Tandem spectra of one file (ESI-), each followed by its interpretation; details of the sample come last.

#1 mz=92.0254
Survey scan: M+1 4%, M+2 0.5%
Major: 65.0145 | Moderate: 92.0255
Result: Likely formula C4H3N3 ([M-H]-, ion C4H2N3-). tR 2.5 min. CE 37.
Annotated peaks: 92.0255 precursor; 65.0145 C3HN2- (loss of HCN)
Structure candidates for C4H3N3 [M-H]-, most likely first: 2-(aminomethylidene)propanedinitrile, N#CC(C#N)=CN (29%); 2-aminobut-2-enedinitrile, N#CC=C(N)C#N (5%); 1H-pyrazole-4-carbonitrile, N#Cc1cn[nH]c1 (4%); none of these (62%)

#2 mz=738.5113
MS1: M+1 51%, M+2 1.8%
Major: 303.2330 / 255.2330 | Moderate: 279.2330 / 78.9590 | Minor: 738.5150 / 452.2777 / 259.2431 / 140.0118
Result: Lipid: PE 36:4 (C41H74NO8P, [M-H]-). tR 1.6 min. CE 37.
Annotated peaks: 738.5150 precursor; 303.2330 C20H31O2-; 279.2330 C18H31O2-; 259.2431 C19H31-; 255.2330 C16H31O2-; 78.9590 O3P-

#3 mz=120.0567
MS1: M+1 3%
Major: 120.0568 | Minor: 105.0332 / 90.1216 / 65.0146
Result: Likely formula C6H7N3 ([M-H]-, ion C6H6N3-). tR 0.7 min. CE 37.
Annotated peaks: 120.0568 precursor; 105.0332 C5H3N3-•; 65.0146 C3HN2- (loss of C3H5N)
Structure candidates for C6H7N3 [M-H]-, most likely first: 2-(dimethylaminomethylidene)propanedinitrile, CN(C)C=C(C#N)C#N (7%); 3,5-dimethyl-1H-pyrazole-4-carbonitrile, Cc1n[nH]c(C)c1C#N (3%); none of these (90%)

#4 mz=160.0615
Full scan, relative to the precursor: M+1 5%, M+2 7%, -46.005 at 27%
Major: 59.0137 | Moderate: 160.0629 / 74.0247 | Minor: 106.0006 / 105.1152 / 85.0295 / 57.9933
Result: The ion is C6H10NO4-. tR 0.2 min. CE 37.
Annotated peaks: 160.0629 precursor; 85.0295 C4H5O2- (loss of C2H5NO2); 74.0247 C2H4NO2- (loss of C4H6O2); 59.0137 C2H3O2-; 57.9933 CNO2-

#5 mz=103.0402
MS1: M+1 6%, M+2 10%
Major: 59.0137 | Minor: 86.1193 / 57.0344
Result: The ion is C4H7O3-. tR 2.3 min. CE 37.
Annotated peaks: 59.0137 C2H3O2- (loss of C2H4O); 57.0344 C3H5O- (loss of CH2O2)

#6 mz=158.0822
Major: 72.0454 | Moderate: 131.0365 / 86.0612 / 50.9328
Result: Likely formula C7H13NO3 ([M-H]-, ion C7H12NO3-). tR 0.8 min. CE 37.
Annotated peaks: 86.0612 C4H8NO- (loss of C3H4O2); 72.0454 C3H6NO- (loss of C4H6O2)

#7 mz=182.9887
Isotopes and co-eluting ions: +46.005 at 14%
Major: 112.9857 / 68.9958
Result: The ion is C3HF6O2-. Class: Organooxygen compounds. tR 0.6 min. CE 37.
Annotated peaks: 112.9857 C2F3O2- (loss of CHF3); 68.9958 CF3-

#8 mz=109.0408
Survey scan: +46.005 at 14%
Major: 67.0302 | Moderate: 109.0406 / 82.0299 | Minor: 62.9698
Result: Likely formula C5H6N2O ([M-H]-, ion C5H5N2O-). tR 0.7 min. CE 37.
Annotated peaks: 109.0406 precursor; 82.0299 C4H4NO- (loss of HCN); 67.0302 C3H3N2- (loss of C2H2O)
Structure candidates for C5H6N2O [M-H]-, most likely first: 1-Acetylimidazole, CC(=O)n1ccnc1 (27%); none of these (73%)

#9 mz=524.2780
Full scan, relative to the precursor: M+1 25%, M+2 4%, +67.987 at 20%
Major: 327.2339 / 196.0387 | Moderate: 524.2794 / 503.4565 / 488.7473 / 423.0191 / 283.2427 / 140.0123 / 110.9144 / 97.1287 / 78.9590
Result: Level 3: LPE 22:6 | C27H44NO7P | [M-H]-. Double-bond position and branching are not determined. tR 2.8 min. CE 37.
Annotated peaks: 524.2794 precursor; 327.2339 C22H31O2-; 283.2427 C21H31-; 196.0387 C5H11NO5P-; 140.0123 C2H7NO4P-; 78.9590 O3P-

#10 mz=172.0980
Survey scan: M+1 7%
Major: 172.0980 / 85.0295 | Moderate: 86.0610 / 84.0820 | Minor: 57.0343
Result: Likely formula C8H15NO3 ([M-H]-, ion C8H14NO3-). tR 0.5 min. CE 37.
Annotated peaks: 172.0980 precursor; 86.0610 C4H8NO- (loss of C4H6O2); 85.0295 C4H5O2- (loss of C4H9NO); 84.0820 C5H10N- (loss of C3H4O3); 57.0343 C3H5O-
Structure candidates for C8H15NO3 [M-H]-, most likely first: CC(C)(C(=O)O)N1CCOCC1 (33%); none of these (67%)

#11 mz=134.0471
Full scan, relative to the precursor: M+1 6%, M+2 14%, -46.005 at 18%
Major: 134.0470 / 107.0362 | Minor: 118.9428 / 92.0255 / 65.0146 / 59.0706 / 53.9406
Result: The ion is C5H4N5-. tR 0.6 min. CE 37.
Annotated peaks: 134.0470 precursor; 107.0362 C4H3N4- (loss of HCN); 92.0255 C4H2N3- (loss of CH2N2); 65.0146 C3HN2- (loss of C2H3N3)

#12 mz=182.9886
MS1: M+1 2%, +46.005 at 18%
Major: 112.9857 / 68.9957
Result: The ion is C3HF6O2-. tR 0.2 min. CE 37.
Annotated peaks: 112.9857 C2F3O2- (loss of CHF3); 68.9957 CF3-

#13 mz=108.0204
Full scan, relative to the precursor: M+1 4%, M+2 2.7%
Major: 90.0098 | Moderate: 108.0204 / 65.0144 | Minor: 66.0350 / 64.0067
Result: Likely formula C4H3N3O ([M-H]-, ion C4H2N3O-). tR 0.5 min. CE 37.
Annotated peaks: 108.0204 precursor; 90.0098 C4N3- (loss of H2O); 65.0144 C3HN2- (loss of HNCO)
Structure candidates for C4H3N3O [M-H]-, most likely first: 2-[amino(hydroxy)methylidene]propanedinitrile, N#CC(C#N)=C(N)O (20%); N#CCC(C#N)=NO (in silico) (11%); 2-[(hydroxyamino)methylidene]propanedinitrile, N#CC(C#N)=CNO (7%); none of these (62%)

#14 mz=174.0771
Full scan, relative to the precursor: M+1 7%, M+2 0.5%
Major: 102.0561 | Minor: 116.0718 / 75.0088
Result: Likely formula C7H13NO4 ([M-H]-, ion C7H12NO4-). tR 0.5 min. CE 37.
Annotated peaks: 102.0561 C4H8NO2- (loss of C3H4O2); 75.0088 C2H3O3- (loss of C5H9NO)

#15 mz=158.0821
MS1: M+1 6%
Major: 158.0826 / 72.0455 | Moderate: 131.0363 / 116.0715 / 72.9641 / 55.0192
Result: Likely formula C7H13NO3 ([M-H]-, ion C7H12NO3-). tR 0.4 min. CE 37.
Annotated peaks: 158.0826 precursor; 116.0715 C5H10NO2- (loss of C2H2O); 72.0455 C3H6NO- (loss of C4H6O2); 55.0192 C3H3O-

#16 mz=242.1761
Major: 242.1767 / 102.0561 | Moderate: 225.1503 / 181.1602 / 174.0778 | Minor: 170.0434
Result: Likely formula C13H25NO3 ([M-H]-, ion C13H24NO3-). tR 1.4 min. CE 37.
Annotated peaks: 242.1767 precursor; 225.1503 C13H21O3- (loss of NH3); 181.1602 C12H21O- (loss of CH3NO2); 102.0561 C4H8NO2-
Structure candidates for C13H25NO3 [M-H]-, most likely first: 2-amino-4-oxotridecanoic acid, CCCCCCCCCC(=O)CC(N)C(=O)O (9%); C9:0 GABA, CCCCCCCCC(=O)NCCCC(=O)O (in silico) (5%); none of these (86%)

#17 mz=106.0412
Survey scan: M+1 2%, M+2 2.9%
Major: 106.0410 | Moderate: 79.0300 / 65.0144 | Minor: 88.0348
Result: Likely formula C5H5N3 ([M-H]-, ion C5H4N3-). tR 1.8 min. CE 37.
Annotated peaks: 106.0410 precursor; 79.0300 C4H3N2- (loss of HCN); 65.0144 C3HN2- (loss of C2H3N)

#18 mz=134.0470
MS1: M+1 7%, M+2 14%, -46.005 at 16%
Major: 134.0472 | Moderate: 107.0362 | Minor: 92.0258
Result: The ion is C5H4N5-. tR 0.2 min. CE 37.
Annotated peaks: 134.0472 precursor; 107.0362 C4H3N4- (loss of HCN); 92.0258 C4H2N3- (loss of CH2N2)

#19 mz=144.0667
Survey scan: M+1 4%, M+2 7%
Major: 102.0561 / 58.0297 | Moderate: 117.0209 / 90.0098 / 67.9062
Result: Likely formula C6H11NO3 ([M-H]-, ion C6H10NO3-). tR 0.6 min. CE 37.
Annotated peaks: 102.0561 C4H8NO2- (loss of C2H2O); 58.0297 C2H4NO- (loss of C4H6O2)
Structure candidates for C6H11NO3 [M-H]-, most likely first: 4-acetamidobutanoate, CC(=O)NCCCC(=O)O (31%); 3-acetamidobutanoic acid, CC(=O)NC(C)CC(=O)O (12%); 2-acetamidobutanoic acid, CCC(NC(C)=O)C(=O)O (6%); none of these (51%)

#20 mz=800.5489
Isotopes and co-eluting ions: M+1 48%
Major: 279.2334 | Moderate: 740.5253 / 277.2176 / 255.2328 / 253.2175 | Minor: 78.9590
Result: Likely formula C42H78NO8P ([M+HCOO]-, ion C43H79NO10P-). tR 1.5 min. CE 37.
Annotated peaks: 740.5253 C41H75NO8P- (loss of C2H4O2); 279.2334 C18H31O2-; 277.2176 C18H29O2-; 255.2328 C16H31O2-; 253.2175 C16H29O2-; 78.9590 O3P-

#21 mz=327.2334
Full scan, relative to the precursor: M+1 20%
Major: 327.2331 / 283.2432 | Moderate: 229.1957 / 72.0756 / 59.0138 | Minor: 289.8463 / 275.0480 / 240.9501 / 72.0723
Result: [M-H]- of FA 22:6, C22H32O2. tR 2.3 min. CE 37.
Annotated peaks: 327.2331 precursor; 283.2432 C21H31- (loss of CO2); 229.1957 C17H25- (loss of C5H6O2); 59.0138 C2H3O2-

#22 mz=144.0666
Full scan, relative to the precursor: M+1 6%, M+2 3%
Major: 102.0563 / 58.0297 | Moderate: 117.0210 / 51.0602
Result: Likely formula C6H11NO3 ([M-H]-, ion C6H10NO3-). tR 1.4 min. CE 37.
Annotated peaks: 102.0563 C4H8NO2- (loss of C2H2O); 58.0297 C2H4NO- (loss of C4H6O2)
Structure candidates for C6H11NO3 [M-H]-, most likely first: 4-acetamidobutanoate, CC(=O)NCCCC(=O)O (31%); 3-acetamidobutanoic acid, CC(=O)NC(C)CC(=O)O (12%); 2-acetamidobutanoic acid, CCC(NC(C)=O)C(=O)O (6%); none of these (51%)

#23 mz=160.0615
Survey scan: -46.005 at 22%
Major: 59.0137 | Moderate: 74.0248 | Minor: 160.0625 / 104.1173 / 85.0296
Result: The ion is C6H10NO4-. tR 0.7 min. CE 37.
Annotated peaks: 160.0625 precursor; 85.0296 C4H5O2- (loss of C2H5NO2); 74.0248 C2H4NO2- (loss of C4H6O2); 59.0137 C2H3O2-

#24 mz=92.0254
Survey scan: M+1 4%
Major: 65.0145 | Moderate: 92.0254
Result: Likely formula C4H3N3 ([M-H]-, ion C4H2N3-). Class: Organonitrogen compounds. tR 0.9 min. CE 37.
Annotated peaks: 92.0254 precursor; 65.0145 C3HN2- (loss of HCN)
Structure candidates for C4H3N3 [M-H]-, most likely first: 2-(aminomethylidene)propanedinitrile, N#CC(C#N)=CN (29%); 2-aminobut-2-enedinitrile, N#CC=C(N)C#N (5%); 1H-pyrazole-4-carbonitrile, N#Cc1cn[nH]c1 (4%); none of these (62%)

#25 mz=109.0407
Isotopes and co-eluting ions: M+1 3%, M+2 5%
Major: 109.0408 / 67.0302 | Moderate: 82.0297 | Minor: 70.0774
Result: Likely formula C5H6N2O ([M-H]-, ion C5H5N2O-). tR 0.3 min. CE 37.
Annotated peaks: 109.0408 precursor; 82.0297 C4H4NO- (loss of HCN); 67.0302 C3H3N2- (loss of C2H2O)
Structure candidates for C5H6N2O [M-H]-, most likely first: 1-Acetylimidazole, CC(=O)n1ccnc1 (27%); none of these (73%)

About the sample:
Sample origin: Mus musculus
Acquired on: Thermo Q Exactive Plus Orbitrap
Time: 60 min after glutamine
Material: primary hepatocytes
Treatment: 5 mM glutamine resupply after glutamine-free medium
Genotype: GLS2 knockout
This injection: chromatography: Other; HILICpak VT50 2D column (150 mm x 2.0 mm, 5 µm particle size, Shodex, Japan)
Study: GLS2KO vs WT mouse hepatocytes
Repository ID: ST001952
